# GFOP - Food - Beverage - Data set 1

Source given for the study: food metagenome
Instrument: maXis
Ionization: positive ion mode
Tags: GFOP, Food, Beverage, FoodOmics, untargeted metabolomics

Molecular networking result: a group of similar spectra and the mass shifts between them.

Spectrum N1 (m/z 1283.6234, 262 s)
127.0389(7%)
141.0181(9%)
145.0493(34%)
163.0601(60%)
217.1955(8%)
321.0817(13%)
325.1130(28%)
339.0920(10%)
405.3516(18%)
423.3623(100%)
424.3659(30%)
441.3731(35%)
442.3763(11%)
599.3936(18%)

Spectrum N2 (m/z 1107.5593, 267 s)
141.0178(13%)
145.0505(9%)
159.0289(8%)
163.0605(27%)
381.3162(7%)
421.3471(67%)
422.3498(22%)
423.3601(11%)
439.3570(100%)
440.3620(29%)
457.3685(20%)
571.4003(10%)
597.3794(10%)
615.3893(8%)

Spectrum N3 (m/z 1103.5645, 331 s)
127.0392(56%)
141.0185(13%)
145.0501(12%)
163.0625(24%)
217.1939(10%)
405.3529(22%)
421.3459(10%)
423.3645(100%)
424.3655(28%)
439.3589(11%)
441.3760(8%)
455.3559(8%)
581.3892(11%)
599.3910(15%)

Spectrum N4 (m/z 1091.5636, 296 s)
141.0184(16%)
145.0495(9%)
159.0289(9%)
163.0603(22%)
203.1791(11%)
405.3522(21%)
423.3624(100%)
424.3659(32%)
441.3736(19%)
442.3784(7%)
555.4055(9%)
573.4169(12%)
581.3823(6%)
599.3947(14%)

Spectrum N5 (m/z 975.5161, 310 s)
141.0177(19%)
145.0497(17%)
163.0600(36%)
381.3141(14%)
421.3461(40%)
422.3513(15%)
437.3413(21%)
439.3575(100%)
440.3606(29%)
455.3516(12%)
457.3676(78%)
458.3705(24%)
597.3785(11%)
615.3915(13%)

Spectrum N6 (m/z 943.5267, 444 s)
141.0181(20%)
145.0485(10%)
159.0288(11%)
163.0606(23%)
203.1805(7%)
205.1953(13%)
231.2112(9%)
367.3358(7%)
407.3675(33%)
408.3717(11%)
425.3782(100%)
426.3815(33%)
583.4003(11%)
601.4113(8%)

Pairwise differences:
N4 to N2: +15.9957, +O
N5 to N2: +132.0433, +C5H8O4
N4 to N1: +192.0598, +C7H12O6
N4 to N3: +12.0009, +C
N6 to N5: +31.9893, +O2

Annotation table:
N2: Level 3: C53H86O24 | [M+H]+ | CC1(C)CC2C3=CCC4C5(C)CCC(OC6OC(C(=O)O)C(O)C(O)C6OC6OC(CO)C(O)C(O)C6O)C(C)(CO)C5CCC4(C)C3(C)CCC2(C)C(OC2OCC(O)C(OC3OC(CO)C(O)C(O)C3O)C2O)C1O or isomer. Compound class: Prenol lipids.
N4: Fragment formulas: 441.3736 C30H49O2+, 423.3624 C30H47O+, 405.3522 C30H45+, 163.0603 C6H11O5+. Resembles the [M+H]+ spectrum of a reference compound (CC1(C)CC2C3=CCC4C5(C)CCC(OC6OC(C(=O)O)C(O)C(O)C6OC6OC(CO)C(O)C(O)C6O)C(C)(CO)C5CCC4(C)C3(C)CCC2(C)C(OC2OCC(O)C(OC3OC(CO)C(O)C(O)C3O)C2O)C1O, m/z 1107.5582); the precursor differs by -O. 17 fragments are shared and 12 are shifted. Likely C53H86O23, observed as [M+H]+. The scaffold is a hypothesis.
N5: Main product ions: 457.3676 C30H49O3+, 439.3575 C30H47O2+. Ion C48H79O20+, likely [M+H]+ of C48H78O20; structure open.
N1: Assigned ions: 441.3731 C30H49O2+, 423.3623 C30H47O+, 405.3516 C30H45+, 325.1130 C12H21O10+, 163.0601 C6H11O5+, 145.0493 C6H9O4+. The ion is C60H99O29+. Class: Prenol lipids.
N3: The ion is C54H87O23+.
N6: Fragments: 425.3782 C30H49O+, 407.3675 C30H47+. Ion C48H79O18+, likely [M+H]+ of C48H78O18; structure open.
